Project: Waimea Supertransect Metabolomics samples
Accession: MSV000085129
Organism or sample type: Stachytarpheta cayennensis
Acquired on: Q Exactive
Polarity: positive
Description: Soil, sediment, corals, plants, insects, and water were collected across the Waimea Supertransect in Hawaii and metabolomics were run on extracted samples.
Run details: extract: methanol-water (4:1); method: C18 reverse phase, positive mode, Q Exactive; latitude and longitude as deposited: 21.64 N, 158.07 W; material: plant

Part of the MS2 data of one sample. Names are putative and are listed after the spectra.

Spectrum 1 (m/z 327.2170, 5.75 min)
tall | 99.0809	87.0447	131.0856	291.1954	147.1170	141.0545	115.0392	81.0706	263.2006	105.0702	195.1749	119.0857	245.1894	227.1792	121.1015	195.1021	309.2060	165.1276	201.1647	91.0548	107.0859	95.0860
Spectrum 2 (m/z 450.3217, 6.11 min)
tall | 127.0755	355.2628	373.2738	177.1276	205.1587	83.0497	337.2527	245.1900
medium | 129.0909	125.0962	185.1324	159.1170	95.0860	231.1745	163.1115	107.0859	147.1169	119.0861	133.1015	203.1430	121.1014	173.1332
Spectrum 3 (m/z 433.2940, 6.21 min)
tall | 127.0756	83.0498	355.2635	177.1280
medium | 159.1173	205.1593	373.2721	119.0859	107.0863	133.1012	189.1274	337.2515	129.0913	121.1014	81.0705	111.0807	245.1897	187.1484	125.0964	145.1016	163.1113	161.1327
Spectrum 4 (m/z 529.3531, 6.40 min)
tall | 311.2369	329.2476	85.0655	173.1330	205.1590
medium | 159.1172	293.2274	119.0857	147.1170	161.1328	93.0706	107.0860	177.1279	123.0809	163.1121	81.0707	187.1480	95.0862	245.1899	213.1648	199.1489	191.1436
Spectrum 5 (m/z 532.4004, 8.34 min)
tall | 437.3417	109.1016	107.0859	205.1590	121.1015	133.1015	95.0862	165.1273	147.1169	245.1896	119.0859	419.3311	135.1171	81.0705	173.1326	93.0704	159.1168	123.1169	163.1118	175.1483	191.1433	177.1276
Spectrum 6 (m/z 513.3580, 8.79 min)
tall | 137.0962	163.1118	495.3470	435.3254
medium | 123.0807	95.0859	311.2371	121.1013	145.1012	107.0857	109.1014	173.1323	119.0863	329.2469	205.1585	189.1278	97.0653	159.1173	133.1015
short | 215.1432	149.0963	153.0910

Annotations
1 (327.2170): Ion formula probably C18H31O5+.
Assigned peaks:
309.2060 = C18H29O4+ (H2O lost)
291.1954 = C18H27O3+ (2 H2O lost)
263.2006 = C17H27O2+ (CH2O2 + H2O lost)
227.1792 = C17H23+
201.1647 = C15H21+
195.1749 = C13H23O+
195.1021 = C11H15O3+
165.1276 = C11H17O+
147.1170 = C11H15+
141.0545 = C7H9O3+
131.0856 = C10H11+
121.1015 = C9H13+
119.0857 = C9H11+
115.0392 = C5H7O3+
107.0859 = C8H11+
105.0702 = C8H9+
99.0809 = C6H11O+
95.0860 = C7H11+
91.0548 = C7H7+
87.0447 = C4H7O2+
81.0706 = C6H9+
2 (450.3217): Likely formula C26H40O5 ([M+NH4]+, ion C26H44NO5+). Likely class: Steroids and steroid derivatives. Confidence 0.91.
Assigned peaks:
373.2738 = C24H37O3+ (C2H7NO2 lost)
337.2527 = C24H33O+
245.1900 = C17H25O+
231.1745 = C16H23O+
205.1587 = C14H21O+
203.1430 = C14H19O+
185.1324 = C14H17+
177.1276 = C12H17O+
173.1332 = C13H17+
163.1115 = C11H15O+
159.1170 = C12H15+
147.1169 = C11H15+
133.1015 = C10H13+
129.0909 = C7H13O2+
127.0755 = C7H11O2+
125.0962 = C8H13O+
121.1014 = C9H13+
119.0861 = C9H11+
107.0859 = C8H11+
95.0860 = C7H11+
83.0497 = C5H7O+
3 (433.2940): Ion formula C26H41O5+; adduct and structure open. Confidence 0.97.
Assigned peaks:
355.2635 = C24H35O2+ (C2H6O3 lost)
245.1897 = C17H25O+
205.1593 = C14H21O+
189.1274 = C13H17O+
187.1484 = C14H19+
177.1280 = C12H17O+
163.1113 = C11H15O+
161.1327 = C12H17+
159.1173 = C12H15+
145.1016 = C11H13+
133.1012 = C10H13+
129.0913 = C7H13O2+
127.0756 = C7H11O2+
125.0964 = C8H13O+
121.1014 = C9H13+
119.0859 = C9H11+
111.0807 = C7H11O+
107.0863 = C8H11+
83.0498 = C5H7O+
81.0705 = C6H9+
4 (529.3531): Ion formula C32H49O6+; adduct and structure open.
Assigned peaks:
329.2476 = C22H33O2+
311.2369 = C22H31O+
293.2274 = C22H29+
245.1899 = C17H25O+
213.1648 = C16H21+
205.1590 = C14H21O+
199.1489 = C15H19+
191.1436 = C13H19O+
187.1480 = C14H19+
177.1279 = C12H17O+
173.1330 = C13H17+
163.1121 = C11H15O+
161.1328 = C12H17+
159.1172 = C12H15+
147.1170 = C11H15+
123.0809 = C8H11O+
119.0857 = C9H11+
107.0860 = C8H11+
95.0862 = C7H11+
93.0706 = C7H9+
85.0655 = C5H9O+
81.0707 = C6H9+
5 (532.4004): Level 3: C32H50O5 | [M+NH4]+ | Alisol B 23-acetate or isomer | CC(=O)OC(CC(C)C1=C2CC(O)C3C4(C)CCC(=O)C(C)(C)C4CCC3(C)C2(C)CC1)C1OC1(C)C. Belongs to Lipids and lipid-like molecules / Prenol lipids.
Assigned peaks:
437.3417 = C30H45O2+ (C2H9NO3 lost)
419.3311 = C30H43O+
205.1590 = C14H21O+
175.1483 = C13H19+
173.1326 = C13H17+
163.1118 = C11H15O+
159.1168 = C12H15+
147.1169 = C11H15+
135.1171 = C10H15+
133.1015 = C10H13+
123.1169 = C9H15+
121.1015 = C9H13+
119.0859 = C9H11+
109.1016 = C8H13+
107.0859 = C8H11+
95.0862 = C7H11+
93.0704 = C7H9+
81.0705 = C6H9+
6 (513.3580): Ion formula C32H49O5+; adduct and structure open. Confidence 1.00.
Assigned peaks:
495.3470 = C32H47O4+ (H2O lost)
311.2371 = C22H31O+
215.1432 = C15H19O+
205.1585 = C14H21O+
189.1278 = C13H17O+
173.1323 = C13H17+
163.1118 = C11H15O+
159.1173 = C12H15+
153.0910 = C9H13O2+
149.0963 = C10H13O+
145.1012 = C11H13+
137.0962 = C9H13O+
133.1015 = C10H13+
123.0807 = C8H11O+
121.1013 = C9H13+
119.0863 = C9H11+
109.1014 = C8H13+
107.0857 = C8H11+
97.0653 = C6H9O+
95.0859 = C7H11+
